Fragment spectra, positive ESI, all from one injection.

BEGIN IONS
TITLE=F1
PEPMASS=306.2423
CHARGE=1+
306.2424 100 C19H32NO2+ (precursor)
113.0599 39 C6H9O2+
95.0859 18 C7H11+
163.1480 16 C12H19+
109.1014 15 C8H13+
97.0652 12 C6H9O+
81.0704 10 C6H9+
107.0858 10 C8H11+
170.1173 9 C9H16NO2+
123.1169 8
102.0553 8 C4H8NO2+
121.1013 7
101.0600 7 C5H9O2+
93.0703 7 C7H9+
111.0806 6 C7H11O+
264.2319 6 C17H30NO+ loss of C2H2O
135.1168 6
246.2214 6 C17H28N+ loss of C2H4O2
END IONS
Ion formula C19H32NO2+; adduct and structure open. (p = 0.99). RT 6.5 min.

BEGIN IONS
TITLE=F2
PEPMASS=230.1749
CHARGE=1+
195.1376 100 C12H19O2+ loss of H2O + NH3
137.0959 45
177.1271 44 C12H17O+ loss of 2 H2O + NH3
121.1012 33
149.1322 27 C11H17+ loss of CH7NO3
119.0855 9 C9H11+
213.1481 9 C12H21O3+ loss of NH3
109.1013 9 C8H13+
135.1167 8
111.0805 7 C7H11O+
159.1165 5 C12H15+ loss of H9NO3
107.0857 5 C8H11+
153.1271 4 C10H17O+ loss of C2H7NO2
85.0652 3
93.0702 3
83.0860 3
167.1427 3
155.1064 3
END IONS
Likely formula C12H20O3 ([M+NH4]+, ion C12H24NO3+). Class: Lactones. (p = 0.97). RT 6.8 min.

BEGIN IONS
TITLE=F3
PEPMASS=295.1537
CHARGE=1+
295.1528 100 C16H23O5+ (precursor)
177.0909 72 C11H13O2+
123.0806 71
191.1066 37 C12H15O2+
277.1435 37 C16H21O4+ loss of H2O
217.1223 34 C14H17O2+ loss of C2H6O3
235.1323 34 C14H19O3+ loss of C2H4O2
109.0650 33 C7H9O+
193.1222 32 C12H17O2+
259.1332 32 C16H19O3+ loss of 2 H2O
175.1116 31 C12H15O+
107.0858 30 C8H11+
245.1169 27 C15H17O3+ loss of CH6O2
119.0857 25 C9H11+
189.1272 25 C13H17O+
133.1012 24
97.0652 24 C6H9O+
95.0859 24 C7H11+
END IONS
Best ion formula, uncertain: C16H23O5+. (p = 0.82). RT 6.8 min.

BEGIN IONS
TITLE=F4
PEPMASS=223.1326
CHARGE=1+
113.0599 100 C6H9O2+
223.1323 95 C13H19O3+ (precursor)
177.1271 81 C12H17O+ loss of CH2O2
159.1167 76 C12H15+ loss of CH2O2 + H2O
205.1221 69 C13H17O2+ loss of H2O
107.0858 67 C8H11+
163.1116 60 C11H15O+ loss of C2H4O2
121.1013 60
119.0857 52 C9H11+
177.0910 51 C11H13O2+ loss of C2H6O
135.0804 51 C9H11O+ loss of C4H8O2
149.0960 50 C10H13O+ loss of C3H6O2
123.0805 49
163.0752 48 C10H11O2+ loss of C3H8O
165.0910 38 C10H13O2+ loss of C3H6O
131.0855 35 C10H11+ loss of C3H8O3
93.0703 35 C7H9+
135.1168 34
END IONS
Ion formula C13H19O3+; adduct and structure open. (p = 1.00). RT 6.3 min.

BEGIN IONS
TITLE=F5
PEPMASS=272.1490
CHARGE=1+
113.0599 100 C6H9O2+
223.0963 18 C12H15O4+ loss of CH7NO
205.0857 14 C12H13O3+ loss of CH9NO2
177.0908 11 C11H13O2+ loss of C2H9NO3
241.1067 3
237.1479 2
85.0653 2
219.1377 2
187.0751 2
109.0650 2
255.1219 2
209.1170 2
133.1011 2
107.0858 2
95.0859 1
111.0443 1
255.1578 1
177.1264 1
END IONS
Ion formula C13H22NO5+; adduct and structure open. (p = 1.00). RT 6.3 min.

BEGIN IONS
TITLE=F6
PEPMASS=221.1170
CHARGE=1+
123.0442 100 C7H7O2+ loss of C6H10O
125.0598 60 C7H9O2+ loss of C6H8O
161.0960 60 C11H13O+ loss of C2H4O2
179.1066 42 C11H15O2+ loss of C2H2O
97.0652 35 C6H9O+
221.1168 31 C13H17O3+ (precursor)
203.1065 24 C13H15O2+ loss of H2O
133.1012 24
175.1117 16 C12H15O+ loss of CH2O2
119.0857 16 C9H11+
165.0545 14 C9H9O3+ loss of C4H8
105.0702 13 C8H9+
123.0805 13
147.1167 11 C11H15+ loss of C2H2O3
137.0961 11
161.0365 11
143.0491 11 C10H7O+ loss of C3H10O2
163.1116 10 C11H15O+ loss of C2H2O2
END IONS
Ion formula C13H17O3+; adduct and structure open. (p = 0.99). RT 6.6 min.

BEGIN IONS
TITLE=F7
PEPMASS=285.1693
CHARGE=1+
123.0805 100
221.1534 97 C14H21O2+ loss of CH2O2 + H2O
231.1377 80 C15H19O2+ loss of 3 H2O
95.0859 58 C7H11+
203.1429 55 C14H19O+ loss of CH6O4
249.1483 49 C15H21O3+ loss of 2 H2O
107.0858 46 C8H11+
109.0650 45 C7H9O+
141.0909 44 C8H13O2+
113.0599 43 C6H9O2+
267.1588 41 C15H23O4+ loss of H2O
125.0961 39
97.0652 39 C6H9O+
121.1013 39
109.1014 34 C8H13+
161.1324 31 C12H17+
179.1429 30 C12H19O+
181.1221 30 C11H17O2+
END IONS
Ion formula C15H25O5+; adduct and structure open. (p = 1.00). RT 6.3 min.

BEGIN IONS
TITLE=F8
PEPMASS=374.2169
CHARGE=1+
169.0858 100 C9H13O3+
113.0599 67 C6H9O2+
109.0650 52 C7H9O+
97.0651 37 C6H9O+
123.0805 31
111.0806 24 C7H11O+
279.1581 22
99.0444 21 C5H7O2+
297.1687 20
107.0858 20 C8H11+
111.0443 20 C6H7O2+
115.0755 18 C6H11O2+
101.0600 18 C5H9O2+
191.1429 17 C13H19O+
127.0754 16 C7H11O2+
153.0908 15 C9H13O2+
121.1012 14
357.1911 14 C18H29O7+ loss of NH3
END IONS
Ion formula C18H32NO7+; adduct and structure open. (p = 0.93). RT 6.8 min.

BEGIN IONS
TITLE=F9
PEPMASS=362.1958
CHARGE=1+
251.1428 100 C18H19O+
97.0652 61 C6H9O+
91.0547 47 C7H7+
344.1855 42 C20H26NO4+ loss of H2O
113.0599 38 C6H9O2+
109.0651 37 C7H9O+
99.0444 36 C5H7O2+
123.0805 34
268.1693 27 C18H22NO+ loss of C2H6O4
95.0859 27 C7H11+
101.0600 25 C5H9O2+
111.0807 23 C7H11O+
115.0755 22 C6H11O2+
81.0704 21 C6H9+
107.0858 21 C8H11+
223.1485 21 C17H19+
93.0703 20 C7H9+
169.0858 20 C9H13O3+
END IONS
Likely formula C20H27NO5 ([M+H]+, ion C20H28NO5+). (p = 0.83). RT 6.6 min.

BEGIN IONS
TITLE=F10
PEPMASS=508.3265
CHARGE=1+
508.3268 100 C28H46NO7+ (precursor)
110.0967 66 C7H12N+
490.3159 56 C28H44NO6+ loss of H2O
472.3055 16 C28H42NO5+ loss of 2 H2O
434.3262 11 C26H44NO4+ loss of C2H2O3
416.3152 5 C26H42NO3+ loss of C2H4O4
93.0703 5 C7H9+
81.0704 3 C6H9+
82.0657 2
109.0651 2
81.0340 2
91.0547 2
454.2950 2
105.0701 2
150.1277 2
95.0860 2
79.0548 1
151.0754 1
END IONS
Ion formula C28H46NO7+; adduct and structure open. (p = 1.00). RT 6.3 min.

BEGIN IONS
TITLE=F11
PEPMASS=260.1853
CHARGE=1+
85.0653 100 C5H9O+
107.0858 56 C8H11+
125.0962 30
101.0600 20 C5H9O2+
183.1378 15 C11H19O2+ loss of C2H7NO2
109.1014 13 C8H13+
133.1011 12
81.0704 11 C6H9+
99.0444 10 C5H7O2+
111.0807 9 C7H11O+
225.1482 8 C13H21O3+ loss of H2O + NH3
83.0860 7 C6H11+
209.1534 7
95.0859 7 C7H11+
129.0910 6 C7H13O2+
113.0599 6 C6H9O2+
147.1167 6 C11H15+
192.1101 6
END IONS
Ion formula C13H26NO4+; adduct and structure open. (p = 1.00). RT 6.7 min.

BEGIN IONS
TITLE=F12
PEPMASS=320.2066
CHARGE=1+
97.0652 100 C6H9O+
99.0444 62 C5H7O2+
101.0601 36 C5H9O2+
115.0756 32 C6H11O2+
123.0806 32
95.0860 30 C7H11+
85.0653 29 C5H9O+
125.0962 20
113.0600 18 C6H9O2+
109.0651 16 C7H9O+
111.0807 14 C7H11O+
125.0599 13 C7H9O2+
121.1014 13
111.0443 12 C6H7O2+
131.0704 12 C6H11O3+
107.0859 12 C8H11+
109.1015 11 C8H13+
79.0548 11 C6H7+
END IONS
Likely formula C15H26O6 ([M+NH4]+, ion C15H30NO6+). (p = 0.91). RT 6.5 min.
Chance of each structure for C15H26O6 [M+NH4]+: CC1(C)OCC(C2OC(C)(C)OC2C2COC(C)(C)O2)O1, p=0.22; CC1(C)OCC(C2OC(C)(C)OC3COC(C)(C)OC32)O1, p=0.04; none of these, p=0.74

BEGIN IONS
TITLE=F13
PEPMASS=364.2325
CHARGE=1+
113.0600 100 C6H9O2+
99.0444 87 C5H7O2+
97.0652 62 C6H9O+
101.0601 41 C5H9O2+
123.0806 38
95.0860 19 C7H11+
137.0961 17
111.0807 14 C7H11O+
119.0857 12 C9H11+
109.1015 11 C8H13+
115.0755 10 C6H11O2+
159.1167 10 C12H15+
157.0859 10 C8H13O3+
141.0909 8 C8H13O2+
107.0859 7 C8H11+
79.0548 6 C6H7+
93.0704 6 C7H9+
95.0496 6 C6H7O+
END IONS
Likely formula C17H30O7 ([M+NH4]+, ion C17H34NO7+). (p = 0.99). RT 6.8 min.

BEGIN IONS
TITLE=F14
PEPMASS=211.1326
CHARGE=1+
135.0803 100 C9H11O+ loss of C3H8O2
109.0650 47 C7H9O+
151.1115 42 C10H15O+ loss of C2H4O2
85.0652 25 C5H9O+
147.1166 24 C11H15+ loss of CH2O2 + H2O
107.0857 24 C8H11+
175.1115 23 C12H15O+ loss of 2 H2O
193.1220 19 C12H17O2+ loss of H2O
123.1168 17
113.0598 16 C6H9O2+ loss of C6H10O
165.1272 13 C11H17O+ loss of CH2O2
119.0856 12 C9H11+ loss of C3H8O3
109.1013 11 C8H13+
133.1011 9
123.0805 9
95.0859 9 C7H11+
81.0704 8 C6H9+
121.1012 8
END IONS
Likely formula C12H18O3 ([M+H]+, ion C12H19O3+). (p = 0.80). RT 6.4 min.

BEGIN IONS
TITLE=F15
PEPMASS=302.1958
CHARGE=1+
231.1377 100 C15H19O2+ loss of H9NO3
267.1586 61 C15H23O4+ loss of H2O + NH3
239.1638 57 C14H23O3+ loss of CH5NO2
285.1687 56
249.1482 52 C15H21O3+ loss of 2 H2O + NH3
179.1428 51 C12H19O+
221.1533 48 C14H21O2+ loss of CH7NO3
161.1323 24 C12H17+
141.0909 23 C8H13O2+
123.0805 23
109.0650 22 C7H9O+
213.1272 21 C15H17O+ loss of H11NO4
203.1429 21 C14H19O+ loss of CH9NO4
95.0859 21 C7H11+
113.0599 18 C6H9O2+
179.1069 15
183.1014 13 C10H15O3+
197.1534 13 C12H21O2+
END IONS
Ion formula C15H28NO5+; adduct and structure open. (p = 1.00). RT 6.4 min.

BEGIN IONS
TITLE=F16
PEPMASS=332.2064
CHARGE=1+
97.0652 100 C6H9O+
99.0444 70 C5H7O2+
168.1018 64 C9H14NO2+
123.0805 59
115.0755 47 C6H11O2+
139.0753 45 C8H11O2+
169.0858 43 C9H13O3+
183.1015 42 C10H15O3+
101.0600 41 C5H9O2+
109.0650 40 C7H9O+
111.0807 38 C7H11O+
109.1014 37 C8H13+
237.1488 32 C14H21O3+ loss of C2H9NO3
95.0859 31 C7H11+
113.0599 30 C6H9O2+
133.1011 29
200.1281 28 C10H18NO3+
137.0960 28
END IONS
Ion formula C16H30NO6+; adduct and structure open. (p = 0.96). RT 6.4 min.

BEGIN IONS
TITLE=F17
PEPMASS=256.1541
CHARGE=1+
179.1064 100 C11H15O2+ loss of C2H7NO2
181.0856 25 C10H13O3+ loss of C3H9NO
221.1169 21 C13H17O3+ loss of H2O + NH3
161.0959 20 C11H13O+ loss of C2H9NO3
163.0751 17 C10H11O2+ loss of C3H11NO2
239.1274 14 C13H19O4+ loss of NH3
203.1064 10 C13H15O2+ loss of 2 H2O + NH3
109.1014 5 C8H13+
133.1011 4
137.0960 4
109.0650 3
151.1116 2
123.1168 2
175.1116 2
135.1168 2
139.0753 1
111.0442 1
110.1047 1
END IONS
Ion formula C13H22NO4+; adduct and structure open. (p = 1.00). RT 6.6 min.

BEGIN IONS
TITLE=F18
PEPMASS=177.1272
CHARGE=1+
119.0857 100 C9H11+ loss of C3H6O
177.1272 98 C12H17O+ (precursor)
159.1168 74 C12H15+ loss of H2O
121.1013 68
107.0858 64 C8H11+ loss of C4H6O
135.1168 44
149.1325 33 C11H17+ loss of CO
93.0703 31 C7H9+ loss of C5H8O
149.0961 26 C10H13O+ loss of C2H4
131.0856 24 C10H11+ loss of C2H6O
135.0805 19 C9H11O+ loss of C3H6
105.0702 17 C8H9+ loss of C4H8O
91.0546 13 C7H7+ loss of C5H10O
144.0934 12 C11H12+•
159.0806 11
133.1012 10
121.0650 10 C8H9O+ loss of C4H8
117.0701 9 C9H9+ loss of C3H8O
END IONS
Ion formula C12H17O+; adduct and structure open. (p = 1.00). RT 6.8 min.

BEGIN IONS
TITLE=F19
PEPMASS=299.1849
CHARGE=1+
129.0546 100 C6H9O3+
137.0960 78
155.1065 72 C9H15O2+
281.1743 56 C16H25O4+ loss of H2O
231.1377 47 C15H19O2+ loss of CH8O3
97.0652 37 C6H9O+
263.1639 35 C16H23O3+ loss of 2 H2O
113.0963 35 C7H13O+
189.1272 29 C13H17O+
249.1482 28 C15H21O3+ loss of CH6O2
95.0859 25 C7H11+
203.1429 24 C14H19O+ loss of C2H8O4
149.0960 23 C10H13O+
133.1011 21
123.0805 21
101.0600 19 C5H9O2+
135.1167 19
113.0599 17 C6H9O2+
END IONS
Ion formula C16H27O5+; adduct and structure open. (p = 1.00). RT 6.5 min.

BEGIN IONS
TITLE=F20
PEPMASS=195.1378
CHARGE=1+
137.0961 100
121.1013 72
195.1379 31 C12H19O2+ (precursor)
177.1273 28 C12H17O+ loss of H2O
135.1168 22
149.1324 21 C11H17+ loss of CH2O2
107.0858 20 C8H11+ loss of C4H8O2
119.0857 19 C9H11+ loss of C3H8O2
153.0909 18 C9H13O2+ loss of C3H6
111.0807 16 C7H11O+ loss of C5H8O
109.1015 16 C8H13+ loss of C4H6O2
93.0703 16 C7H9+
159.1168 11 C12H15+ loss of 2 H2O
85.0653 10 C5H9O+
135.0805 8 C9H11O+ loss of C3H8O
95.0860 7 C7H11+
153.1272 5 C10H17O+ loss of C2H2O
152.0831 4
END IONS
Ion formula C12H19O2+; adduct and structure open. (p = 1.00). RT 6.8 min.

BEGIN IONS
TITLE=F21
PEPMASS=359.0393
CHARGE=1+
359.0396 100 C17H11O9+ (precursor)
303.0497 22 C15H11O7+ loss of C2O2
285.0391 15 C15H9O6+ loss of C2H2O3
313.0341 9 C16H9O7+ loss of CH2O2
257.0444 5 C14H9O5+
275.0549 4 C14H11O6+ loss of C3O3
342.0369 4 C17H10O8+•
331.0428 3
243.0286 3 C13H7O5+
229.0496 2 C13H9O4+
314.0418 2
97.0652 2
261.0391 2 C13H9O6+ loss of C4H2O3
123.0806 2
341.0288 2 C17H9O8+ loss of H2O
109.0651 1
107.0858 1
113.0598 1
END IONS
Likely formula C17H10O9 ([M+H]+, ion C17H11O9+). (p = 0.75). RT 6.3 min.

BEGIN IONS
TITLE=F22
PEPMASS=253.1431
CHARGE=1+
155.0701 100 C8H11O3+ loss of C6H10O
193.1221 67 C12H17O2+ loss of C2H4O2
175.1116 40 C12H15O+ loss of C2H6O3
253.1428 37 C14H21O4+ (precursor)
107.0858 36 C8H11+
169.1221 33 C10H17O2+ loss of C4H4O2
149.0960 31 C10H13O+
109.0650 30 C7H9O+
235.1326 28 C14H19O3+ loss of H2O
113.0599 26 C6H9O2+
217.1223 26 C14H17O2+ loss of 2 H2O
123.0805 25
111.0443 25 C6H7O2+
123.1169 24
147.1166 22 C11H15+
189.1272 22 C13H17O+ loss of CH2O2 + H2O
151.1116 21 C10H15O+
139.0752 20 C8H11O2+
END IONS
Ion formula C14H21O4+; adduct and structure open. (p = 1.00). RT 6.3 min.

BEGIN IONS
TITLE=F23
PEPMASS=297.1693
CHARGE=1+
135.0804 100 C9H11O+
111.0443 80 C6H7O2+
123.0805 79
109.0650 70 C7H9O+
107.0858 66 C8H11+
139.0752 65 C8H11O2+
251.1638 64 C15H23O3+ loss of CH2O2
279.1587 62 C16H23O4+ loss of H2O
209.1533 60 C13H21O2+ loss of C3H4O3
83.0860 55 C6H11+
261.1482 48 C16H21O3+ loss of 2 H2O
191.1429 46 C13H19O+
121.1013 45
169.0860 45 C9H13O3+
135.1167 42
109.1014 42 C8H13+
243.1377 40 C16H19O2+ loss of 3 H2O
137.0960 38
END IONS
Ion formula C16H25O5+; adduct and structure open. (p = 0.96). RT 6.8 min.

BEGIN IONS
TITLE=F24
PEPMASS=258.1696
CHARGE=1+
113.0598 100 C6H9O2+
111.0806 55 C7H11O+
223.1325 41 C13H19O3+ loss of H2O + NH3
241.1430 30 C13H21O4+ loss of NH3
177.1272 11 C12H17O+ loss of CH7NO3
205.1220 10 C13H17O2+ loss of 2 H2O + NH3
195.1377 10 C12H19O2+ loss of CH5NO2
121.1012 6
258.1695 4 C13H24NO4+ (precursor)
85.0652 2
159.1166 2
119.0855 2
149.1323 1
93.0703 1
149.0959 1
END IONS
Ion formula C13H24NO4+; adduct and structure open. Class: Lactones. (p = 1.00). RT 6.4 min.

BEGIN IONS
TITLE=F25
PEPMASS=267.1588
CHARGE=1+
123.0805 100
249.1486 74 C15H21O3+ loss of H2O
231.1377 69 C15H19O2+ loss of 2 H2O
189.1272 63 C13H17O+ loss of C2H6O3
121.1013 62
109.0650 62 C7H9O+
193.0858 62 C11H13O3+ loss of C4H10O
207.1013 60 C12H15O3+ loss of C3H8O
149.0960 59 C10H13O+
267.1586 59 C15H23O4+ (precursor)
107.0858 58 C8H11+
189.0910 56 C12H13O2+ loss of C3H10O2
165.0909 54 C10H13O2+
119.0857 53 C9H11+
133.1012 52
109.1014 52
161.0960 51 C11H13O+
137.0961 51
END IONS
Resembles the [M+H]+ spectrum of Damsin (C=C1C(=O)OC2C1CCC(C)C1CCC(=O)C12C, m/z 249.1485); the precursor differs by +H2O. Ion formula C15H23O4+. Treat the relationship as a lead only. RT 6.6 min.

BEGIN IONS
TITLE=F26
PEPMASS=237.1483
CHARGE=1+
179.1066 100 C11H15O2+ loss of C3H6O
137.0961 62
123.0806 45
237.1479 41 C14H21O3+ (precursor)
177.0910 33 C11H13O2+ loss of C3H8O
149.0961 23 C10H13O+ loss of C4H8O2
159.1168 20 C12H15+ loss of C2H6O3
219.1376 19 C14H19O2+ loss of H2O
109.0651 19 C7H9O+
177.1272 18 C12H17O+ loss of C2H4O2
163.0753 16 C10H11O2+ loss of C4H10O
191.1065 15 C12H15O2+ loss of C2H6O
107.0858 14 C8H11+
219.1020 12
133.1012 12
121.1014 12
191.1429 12 C13H19O+ loss of CH2O2
161.0961 11 C11H13O+ loss of C3H8O2
END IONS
Ion formula C14H21O3+; adduct and structure open. (p = 1.00). RT 6.5 min.

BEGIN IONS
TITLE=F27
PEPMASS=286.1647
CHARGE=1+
123.0806 100
191.1065 33 C12H15O2+ loss of C2H9NO3
121.1013 30
269.1383 26 C14H21O5+ loss of NH3
167.1066 25 C10H15O2+
149.0960 25 C10H13O+
209.1171 24 C12H17O3+ loss of C2H7NO2
111.0443 23 C6H7O2+
251.1276 22 C14H19O4+ loss of H2O + NH3
145.1011 17 C11H13+
163.1116 16 C11H15O+
139.0753 15 C8H11O2+
109.0651 15 C7H9O+
227.1275 13 C12H19O4+ loss of C2H5NO
169.0858 13 C9H13O3+
151.0753 13 C9H11O2+
107.0858 13 C8H11+
155.0701 13 C8H11O3+
END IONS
Ion formula C14H24NO5+; adduct and structure open. (p = 1.00). RT 6.7 min.

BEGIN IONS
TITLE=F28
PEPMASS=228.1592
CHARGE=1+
113.0598 100 C6H9O2+
151.1115 61 C10H15O+ loss of C2H7NO2
193.1221 59 C12H17O2+ loss of H2O + NH3
135.0803 54 C9H11O+ loss of C3H11NO2
211.1326 36 C12H19O3+ loss of NH3
147.1166 32 C11H15+ loss of CH7NO3
109.0650 26 C7H9O+
175.1115 21 C12H15O+ loss of 2 H2O + NH3
85.0652 11 C5H9O+
123.1168 9
165.1272 9 C11H17O+ loss of CH5NO2
119.0856 9 C9H11+
107.0857 9 C8H11+
123.0805 8
109.1014 5 C8H13+
121.1012 4
133.1011 4
149.1323 3
END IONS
Ion formula C12H22NO3+; adduct and structure open. (p = 1.00). RT 6.3 min.

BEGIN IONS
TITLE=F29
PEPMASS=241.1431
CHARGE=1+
113.0599 100 C6H9O2+
111.0807 36 C7H11O+
223.1326 24 C13H19O3+ loss of H2O
205.1221 19 C13H17O2+ loss of 2 H2O
177.1272 19 C12H17O+ loss of CH2O2 + H2O
121.1013 17
195.1378 12 C12H19O2+ loss of CH2O2
123.0805 11
159.1167 8 C12H15+ loss of CH6O4
119.0856 7 C9H11+
107.0858 7 C8H11+
93.0703 6 C7H9+
181.0859 6 C10H13O3+ loss of C3H8O
163.1116 6 C11H15O+ loss of C2H6O3
135.1168 5
149.1324 5 C11H17+ loss of C2H4O4
149.0959 4 C10H13O+ loss of C3H8O3
135.0803 4 C9H11O+
END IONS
Ion formula C13H21O4+; adduct and structure open. (p = 0.98) Co-elutes with F24, which gives this ion as a fragment: possibly formed in the source. RT 6.3 min.

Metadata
Source given for the study: environmental samples
Mass spectrometer: Q Exactive
Setting: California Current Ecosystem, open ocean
Extract: solid-phase extraction, PPL cartridge
Material: seawater dissolved organic matter
Project: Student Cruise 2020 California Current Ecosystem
